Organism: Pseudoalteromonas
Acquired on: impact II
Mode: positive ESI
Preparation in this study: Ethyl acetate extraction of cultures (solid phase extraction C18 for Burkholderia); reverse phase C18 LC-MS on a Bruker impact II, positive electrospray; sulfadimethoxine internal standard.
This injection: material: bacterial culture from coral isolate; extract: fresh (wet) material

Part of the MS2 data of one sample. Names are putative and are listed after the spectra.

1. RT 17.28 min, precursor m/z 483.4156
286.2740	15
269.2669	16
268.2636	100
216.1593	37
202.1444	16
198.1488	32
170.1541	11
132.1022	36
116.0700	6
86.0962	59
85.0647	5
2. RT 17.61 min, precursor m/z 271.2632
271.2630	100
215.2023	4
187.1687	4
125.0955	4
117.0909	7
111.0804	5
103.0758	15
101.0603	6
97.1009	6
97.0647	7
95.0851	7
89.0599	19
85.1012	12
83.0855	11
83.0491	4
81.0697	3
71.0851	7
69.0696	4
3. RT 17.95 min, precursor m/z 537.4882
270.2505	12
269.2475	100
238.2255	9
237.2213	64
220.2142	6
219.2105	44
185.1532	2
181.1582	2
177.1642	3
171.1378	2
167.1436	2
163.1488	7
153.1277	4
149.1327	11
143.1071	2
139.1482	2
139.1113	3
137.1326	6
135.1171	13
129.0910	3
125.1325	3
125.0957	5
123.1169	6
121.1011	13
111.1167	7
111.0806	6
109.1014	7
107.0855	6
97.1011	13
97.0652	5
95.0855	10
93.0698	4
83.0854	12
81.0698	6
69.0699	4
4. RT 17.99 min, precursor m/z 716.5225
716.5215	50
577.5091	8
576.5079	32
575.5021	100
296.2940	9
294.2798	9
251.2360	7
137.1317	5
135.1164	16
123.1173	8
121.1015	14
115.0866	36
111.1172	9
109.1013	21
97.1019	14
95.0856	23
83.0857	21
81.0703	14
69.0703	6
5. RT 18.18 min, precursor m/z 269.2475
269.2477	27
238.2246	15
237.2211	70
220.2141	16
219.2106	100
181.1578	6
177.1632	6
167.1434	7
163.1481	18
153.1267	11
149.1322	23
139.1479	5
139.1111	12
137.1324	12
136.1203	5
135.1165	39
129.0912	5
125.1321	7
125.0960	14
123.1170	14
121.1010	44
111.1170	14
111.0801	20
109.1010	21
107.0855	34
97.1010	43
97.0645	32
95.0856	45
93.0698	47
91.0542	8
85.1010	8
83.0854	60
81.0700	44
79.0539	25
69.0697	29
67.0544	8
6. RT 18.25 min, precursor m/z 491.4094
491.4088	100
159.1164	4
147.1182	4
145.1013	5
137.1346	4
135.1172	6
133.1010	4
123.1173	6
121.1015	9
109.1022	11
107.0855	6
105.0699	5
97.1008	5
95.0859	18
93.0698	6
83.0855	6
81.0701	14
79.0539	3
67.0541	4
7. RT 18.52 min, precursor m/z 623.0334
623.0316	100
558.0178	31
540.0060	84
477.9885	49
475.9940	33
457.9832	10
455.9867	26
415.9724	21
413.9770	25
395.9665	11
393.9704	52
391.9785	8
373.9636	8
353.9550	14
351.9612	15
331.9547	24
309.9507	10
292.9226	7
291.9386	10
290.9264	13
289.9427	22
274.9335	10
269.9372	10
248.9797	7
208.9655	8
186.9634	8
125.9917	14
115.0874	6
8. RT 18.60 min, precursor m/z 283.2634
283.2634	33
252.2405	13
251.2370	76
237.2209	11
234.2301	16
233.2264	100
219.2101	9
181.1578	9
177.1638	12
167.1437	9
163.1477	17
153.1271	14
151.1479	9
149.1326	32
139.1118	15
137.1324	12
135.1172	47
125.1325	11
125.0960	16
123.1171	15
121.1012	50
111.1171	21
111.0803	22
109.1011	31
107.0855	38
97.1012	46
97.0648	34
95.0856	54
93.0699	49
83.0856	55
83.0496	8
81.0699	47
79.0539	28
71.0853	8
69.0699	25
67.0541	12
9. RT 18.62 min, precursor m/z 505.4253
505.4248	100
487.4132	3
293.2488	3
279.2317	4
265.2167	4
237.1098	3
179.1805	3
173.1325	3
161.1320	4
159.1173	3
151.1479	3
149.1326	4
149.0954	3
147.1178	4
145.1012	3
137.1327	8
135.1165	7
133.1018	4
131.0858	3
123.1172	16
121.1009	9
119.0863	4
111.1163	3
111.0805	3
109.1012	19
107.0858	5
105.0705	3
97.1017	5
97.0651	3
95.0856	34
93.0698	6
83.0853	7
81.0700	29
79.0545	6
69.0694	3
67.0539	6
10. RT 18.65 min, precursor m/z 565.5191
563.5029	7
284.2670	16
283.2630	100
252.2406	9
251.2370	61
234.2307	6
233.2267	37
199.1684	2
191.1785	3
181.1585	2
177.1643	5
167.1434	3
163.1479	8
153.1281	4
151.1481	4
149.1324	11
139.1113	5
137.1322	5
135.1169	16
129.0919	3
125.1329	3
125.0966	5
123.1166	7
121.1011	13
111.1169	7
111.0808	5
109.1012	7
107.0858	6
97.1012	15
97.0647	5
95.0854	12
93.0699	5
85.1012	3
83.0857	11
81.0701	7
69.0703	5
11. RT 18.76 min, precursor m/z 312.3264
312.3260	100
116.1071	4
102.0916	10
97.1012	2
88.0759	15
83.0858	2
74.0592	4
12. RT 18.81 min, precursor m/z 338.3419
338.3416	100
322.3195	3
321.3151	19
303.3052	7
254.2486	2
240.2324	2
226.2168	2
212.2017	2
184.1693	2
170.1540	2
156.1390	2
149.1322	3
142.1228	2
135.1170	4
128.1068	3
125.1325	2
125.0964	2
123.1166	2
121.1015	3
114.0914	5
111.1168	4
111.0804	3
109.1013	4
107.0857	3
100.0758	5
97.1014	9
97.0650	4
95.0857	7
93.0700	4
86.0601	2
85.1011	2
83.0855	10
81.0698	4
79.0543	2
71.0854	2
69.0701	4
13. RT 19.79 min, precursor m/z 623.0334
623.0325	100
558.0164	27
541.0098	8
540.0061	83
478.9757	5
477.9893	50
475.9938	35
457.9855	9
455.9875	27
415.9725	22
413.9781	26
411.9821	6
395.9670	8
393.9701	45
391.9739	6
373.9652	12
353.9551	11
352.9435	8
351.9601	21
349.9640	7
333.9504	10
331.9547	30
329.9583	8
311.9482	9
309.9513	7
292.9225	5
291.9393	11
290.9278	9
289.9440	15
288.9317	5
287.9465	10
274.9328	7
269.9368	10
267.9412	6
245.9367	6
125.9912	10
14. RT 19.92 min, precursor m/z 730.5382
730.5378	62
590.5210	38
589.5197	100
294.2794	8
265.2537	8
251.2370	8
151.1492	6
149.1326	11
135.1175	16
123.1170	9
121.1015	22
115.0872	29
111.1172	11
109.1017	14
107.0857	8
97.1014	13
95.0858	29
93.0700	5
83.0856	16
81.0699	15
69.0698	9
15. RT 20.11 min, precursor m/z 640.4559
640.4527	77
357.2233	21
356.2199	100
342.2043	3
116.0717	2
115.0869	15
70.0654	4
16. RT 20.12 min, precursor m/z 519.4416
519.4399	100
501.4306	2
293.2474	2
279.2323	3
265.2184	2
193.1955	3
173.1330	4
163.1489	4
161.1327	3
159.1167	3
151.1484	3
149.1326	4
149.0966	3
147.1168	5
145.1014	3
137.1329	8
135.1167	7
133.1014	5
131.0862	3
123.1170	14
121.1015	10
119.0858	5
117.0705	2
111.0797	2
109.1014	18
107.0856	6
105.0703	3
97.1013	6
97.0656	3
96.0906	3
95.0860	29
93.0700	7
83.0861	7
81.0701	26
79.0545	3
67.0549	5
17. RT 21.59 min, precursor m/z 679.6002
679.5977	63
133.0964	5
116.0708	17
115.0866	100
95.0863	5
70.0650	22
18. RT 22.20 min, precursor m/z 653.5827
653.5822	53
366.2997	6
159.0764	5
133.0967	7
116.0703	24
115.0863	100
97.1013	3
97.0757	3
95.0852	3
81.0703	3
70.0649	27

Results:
1 (483.4156): Tentative composition C28H55N2O4+.
Fragment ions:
m/z 85.0647 C5H9O+
m/z 86.0962 C5H12N+
m/z 116.0700 C5H10NO2+
m/z 132.1022 C6H14NO2+
m/z 170.1541 C10H20NO+
m/z 198.1488 C11H20NO2+
m/z 202.1444 C10H20NO3+
m/z 216.1593 C11H22NO3+
m/z 268.2636 C17H34NO+
m/z 286.2740 C17H36NO2+
2 (271.2632): Ion C17H35O2+, likely [M+H]+ of C17H34O2; structure open. Class: Fatty Acyls. Confidence 0.98.
Fragment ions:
m/z 69.0696 C5H9+
m/z 71.0851 C5H11+
m/z 81.0697 C6H9+
m/z 83.0491 C5H7O+
m/z 83.0855 C6H11+
m/z 85.1012 C6H13+
m/z 95.0851 C7H11+
m/z 97.0647 C6H9O+
m/z 97.1009 C7H13+
m/z 101.0603 C5H9O2+
m/z 103.0758 C5H11O2+
m/z 111.0804 C7H11O+
m/z 117.0909 C6H13O2+
m/z 125.0955 C8H13O+
m/z 187.1687 C11H23O2+ (loss of C6H12)
m/z 271.2630 C17H35O2+ (precursor)
3 (537.4882): Composition C34H65O4+; not identified further. Class: Fatty Acyls.
Fragment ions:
m/z 81.0698 C6H9+
m/z 83.0854 C6H11+
m/z 93.0698 C7H9+
m/z 95.0855 C7H11+
m/z 97.0652 C6H9O+
m/z 97.1011 C7H13+
m/z 107.0855 C8H11+
m/z 109.1014 C8H13+
m/z 111.0806 C7H11O+
m/z 111.1167 C8H15+
m/z 121.1011 C9H13+
m/z 123.1169 C9H15+
m/z 125.0957 C8H13O+
m/z 135.1171 C10H15+
m/z 137.1326 C10H17+
m/z 149.1327 C11H17+
m/z 153.1277 C10H17O+
m/z 163.1488 C12H19+
m/z 219.2105 C16H27+
m/z 237.2213 C16H29O+
m/z 269.2475 C17H33O2+
4 (716.5225): Fragments are those of a phosphatidylethanolamine. Mass fits PE 34:2, C39H74NO8P, as [M+H]+. Sum composition; the individual chains are not resolved.
Fragment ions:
m/z 69.0703 C5H9+
m/z 81.0703 C6H9+
m/z 83.0857 C6H11+
m/z 95.0856 C7H11+
m/z 97.1019 C7H13+
m/z 109.1013 C8H13+
m/z 111.1172 C8H15+
m/z 121.1015 C9H13+
m/z 123.1173 C9H15+
m/z 135.1164 C10H15+
m/z 137.1317 C10H17+
m/z 251.2360 C17H31O+
m/z 294.2798 C19H36NO+
m/z 296.2940 C19H38NO+
m/z 575.5021 C37H67O4+
m/z 716.5215 C39H75NO8P+ (precursor)
5 (269.2475): Composition C17H33O2+; not identified further. Class: Fatty Acyls. May be an in-source fragment.
Fragment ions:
m/z 67.0544 C5H7+
m/z 69.0697 C5H9+
m/z 79.0539 C6H7+
m/z 81.0700 C6H9+
m/z 83.0854 C6H11+
m/z 85.1010 C6H13+
m/z 91.0542 C7H7+
m/z 93.0698 C7H9+
m/z 95.0856 C7H11+
m/z 97.0645 C6H9O+
m/z 97.1010 C7H13+
m/z 107.0855 C8H11+
m/z 109.1010 C8H13+
m/z 111.0801 C7H11O+
m/z 111.1170 C8H15+
m/z 121.1010 C9H13+
m/z 123.1170 C9H15+
m/z 125.0960 C8H13O+
m/z 125.1321 C9H17+
m/z 129.0912 C7H13O2+
m/z 135.1165 C10H15+
m/z 137.1324 C10H17+
m/z 139.1111 C9H15O+
m/z 139.1479 C10H19+
m/z 153.1267 C10H17O+
m/z 167.1434 C11H19O+
m/z 181.1578 C12H21O+ (loss of C5H12O)
m/z 219.2106 C16H27+ (loss of CH6O2)
m/z 237.2211 C16H29O+ (loss of CH4O)
m/z 269.2477 C17H33O2+ (precursor)
6 (491.4094): Composition C31H55O4+; not identified further.
Fragment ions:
m/z 67.0541 C5H7+
m/z 79.0539 C6H7+
m/z 81.0701 C6H9+
m/z 83.0855 C6H11+
m/z 93.0698 C7H9+
m/z 95.0859 C7H11+
m/z 97.1008 C7H13+
m/z 105.0699 C8H9+
m/z 107.0855 C8H11+
m/z 121.1015 C9H13+
m/z 123.1173 C9H15+
m/z 133.1010 C10H13+
m/z 135.1172 C10H15+
m/z 145.1013 C11H13+
m/z 159.1164 C12H15+
m/z 491.4088 C31H55O4+ (precursor)
7 (623.0334): No confident match or formula.
8 (283.2634): Composition C18H35O2+; not identified further. Class: Fatty Acyls. Confidence 1.00.
Fragment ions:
m/z 67.0541 C5H7+
m/z 69.0699 C5H9+
m/z 71.0853 C5H11+
m/z 79.0539 C6H7+
m/z 81.0699 C6H9+
m/z 83.0496 C5H7O+
m/z 83.0856 C6H11+
m/z 93.0699 C7H9+
m/z 95.0856 C7H11+
m/z 97.0648 C6H9O+
m/z 97.1012 C7H13+
m/z 107.0855 C8H11+
m/z 109.1011 C8H13+
m/z 111.0803 C7H11O+
m/z 111.1171 C8H15+
m/z 121.1012 C9H13+
m/z 123.1171 C9H15+
m/z 125.0960 C8H13O+
m/z 125.1325 C9H17+
m/z 135.1172 C10H15+
m/z 137.1324 C10H17+
m/z 139.1118 C9H15O+
m/z 149.1326 C11H17+
m/z 151.1479 C11H19+
m/z 153.1271 C10H17O+
m/z 167.1437 C11H19O+
m/z 181.1578 C12H21O+
m/z 219.2101 C16H27+ (loss of C2H8O2)
m/z 233.2264 C17H29+ (loss of CH6O2)
m/z 237.2209 C16H29O+ (loss of C2H6O)
m/z 251.2370 C17H31O+ (loss of CH4O)
m/z 283.2634 C18H35O2+ (precursor)
9 (505.4253): Composition C32H57O4+; not identified further. Confidence 0.99.
Fragment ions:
m/z 67.0539 C5H7+
m/z 69.0694 C5H9+
m/z 79.0545 C6H7+
m/z 81.0700 C6H9+
m/z 83.0853 C6H11+
m/z 93.0698 C7H9+
m/z 95.0856 C7H11+
m/z 97.0651 C6H9O+
m/z 97.1017 C7H13+
m/z 105.0705 C8H9+
m/z 107.0858 C8H11+
m/z 109.1012 C8H13+
m/z 111.0805 C7H11O+
m/z 111.1163 C8H15+
m/z 119.0863 C9H11+
m/z 121.1009 C9H13+
m/z 123.1172 C9H15+
m/z 131.0858 C10H11+
m/z 133.1018 C10H13+
m/z 135.1165 C10H15+
m/z 137.1327 C10H17+
m/z 145.1012 C11H13+
m/z 149.0954 C10H13O+
m/z 149.1326 C11H17+
m/z 151.1479 C11H19+
m/z 159.1173 C12H15+
m/z 161.1320 C12H17+
m/z 173.1325 C13H17+
m/z 265.2167 C17H29O2+
m/z 279.2317 C18H31O2+
m/z 487.4132 C32H55O3+ (loss of H2O)
m/z 505.4248 C32H57O4+ (precursor)
10 (565.5191): Composition C36H69O4+; not identified further. Class: Fatty Acyls.
Fragment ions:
m/z 69.0703 C5H9+
m/z 81.0701 C6H9+
m/z 83.0857 C6H11+
m/z 93.0699 C7H9+
m/z 95.0854 C7H11+
m/z 97.0647 C6H9O+
m/z 97.1012 C7H13+
m/z 107.0858 C8H11+
m/z 109.1012 C8H13+
m/z 111.0808 C7H11O+
m/z 111.1169 C8H15+
m/z 121.1011 C9H13+
m/z 123.1166 C9H15+
m/z 125.0966 C8H13O+
m/z 135.1169 C10H15+
m/z 137.1322 C10H17+
m/z 139.1113 C9H15O+
m/z 149.1324 C11H17+
m/z 151.1481 C11H19+
m/z 163.1479 C12H19+
m/z 177.1643 C13H21+
m/z 233.2267 C17H29+
m/z 251.2370 C17H31O+
m/z 283.2630 C18H35O2+
11 (312.3264): Ion C20H42NO+, likely [M+H]+ of C20H41NO; structure open. Class: Fatty Acyls.
Ranked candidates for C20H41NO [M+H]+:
Icosanamide, CCCCCCCCCCCCCCCCCCCC(N)=O 50%
3,7,11,15-tetramethylhexadecanamide, CC(C)CCCC(C)CCCC(C)CCCC(C)CC(N)=O 4%
none of these 46%
Fragment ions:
m/z 74.0592 C3H8NO+
m/z 83.0858 C6H11+
m/z 88.0759 C4H10NO+
m/z 97.1012 C7H13+
m/z 102.0916 C5H12NO+
m/z 116.1071 C6H14NO+
m/z 312.3260 C20H42NO+ (precursor)
12 (338.3419): FA 22:1 amide, C22H43NO, [M+H]+ (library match). The chain is known only by its carbons and double bonds.
Fragment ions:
m/z 81.0698 C6H9+
m/z 83.0855 C6H11+
m/z 85.1011 C6H13+
m/z 86.0601 C4H8NO+
m/z 93.0700 C7H9+
m/z 95.0857 C7H11+
m/z 97.0650 C6H9O+
m/z 97.1014 C7H13+
m/z 100.0758 C5H10NO+
m/z 107.0857 C8H11+
m/z 109.1013 C8H13+
m/z 111.0804 C7H11O+
m/z 111.1168 C8H15+
m/z 114.0914 C6H12NO+
m/z 121.1015 C9H13+
m/z 123.1166 C9H15+
m/z 125.0964 C8H13O+
m/z 125.1325 C9H17+
m/z 128.1068 C7H14NO+
m/z 135.1170 C10H15+
m/z 142.1228 C8H16NO+
m/z 149.1322 C11H17+
m/z 156.1390 C9H18NO+
m/z 170.1540 C10H20NO+
m/z 184.1693 C11H22NO+
m/z 212.2017 C13H26NO+
m/z 226.2168 C14H28NO+
m/z 240.2324 C15H30NO+ (loss of C7H14)
m/z 254.2486 C16H32NO+ (loss of C6H12)
m/z 303.3052 C22H39+ (loss of H2O + NH3)
m/z 321.3151 C22H41O+ (loss of NH3)
m/z 338.3416 C22H44NO+ (precursor)
13 (623.0334): Unassigned.
14 (730.5382): Lipid: PE 35:2 (C40H76NO8P, [M+H]+).
Fragment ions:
m/z 69.0698 C5H9+
m/z 81.0699 C6H9+
m/z 83.0856 C6H11+
m/z 93.0700 C7H9+
m/z 95.0858 C7H11+
m/z 97.1014 C7H13+
m/z 107.0857 C8H11+
m/z 109.1017 C8H13+
m/z 111.1172 C8H15+
m/z 121.1015 C9H13+
m/z 123.1170 C9H15+
m/z 135.1175 C10H15+
m/z 149.1326 C11H17+
m/z 251.2370 C17H31O+
m/z 294.2794 C19H36NO+
m/z 589.5197 C38H69O4+
m/z 730.5378 C40H77NO8P+ (precursor)
15 (640.4559): No annotation.
16 (519.4416): Tentative composition C33H59O4+.
Fragment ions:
m/z 67.0549 C5H7+
m/z 79.0545 C6H7+
m/z 81.0701 C6H9+
m/z 83.0861 C6H11+
m/z 93.0700 C7H9+
m/z 95.0860 C7H11+
m/z 97.0656 C6H9O+
m/z 97.1013 C7H13+
m/z 105.0703 C8H9+
m/z 107.0856 C8H11+
m/z 109.1014 C8H13+
m/z 111.0797 C7H11O+
m/z 117.0705 C9H9+
m/z 119.0858 C9H11+
m/z 121.1015 C9H13+
m/z 123.1170 C9H15+
m/z 131.0862 C10H11+
m/z 133.1014 C10H13+
m/z 135.1167 C10H15+
m/z 137.1329 C10H17+
m/z 145.1014 C11H13+
m/z 147.1168 C11H15+
m/z 149.0966 C10H13O+
m/z 149.1326 C11H17+
m/z 151.1484 C11H19+
m/z 159.1167 C12H15+
m/z 161.1327 C12H17+
m/z 163.1489 C12H19+
m/z 173.1330 C13H17+
m/z 193.1955 C14H25+
m/z 279.2323 C18H31O2+
m/z 293.2474 C19H33O2+
m/z 501.4306 C33H57O3+ (loss of H2O)
m/z 519.4399 C33H59O4+ (precursor)
17 (679.6002): Composition C41H79N2O5+; not identified further. Class: Carboxylic acids and derivatives.
Fragment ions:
m/z 70.0650 C4H8N+
m/z 95.0863 C7H11+
m/z 115.0866 C5H11N2O+
m/z 116.0708 C5H10NO2+
m/z 133.0964 C5H13N2O2+
m/z 679.5977 C41H79N2O5+ (precursor)
18 (653.5827): Composition C39H77N2O5+; not identified further. Class: Carboxylic acids and derivatives. Confidence 1.00.
Fragment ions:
m/z 70.0649 C4H8N+
m/z 115.0863 C5H11N2O+
m/z 116.0703 C5H10NO2+
m/z 133.0967 C5H13N2O2+
m/z 159.0764 C6H11N2O3+
m/z 366.2997 C22H40NO3+
m/z 653.5822 C39H77N2O5+ (precursor)
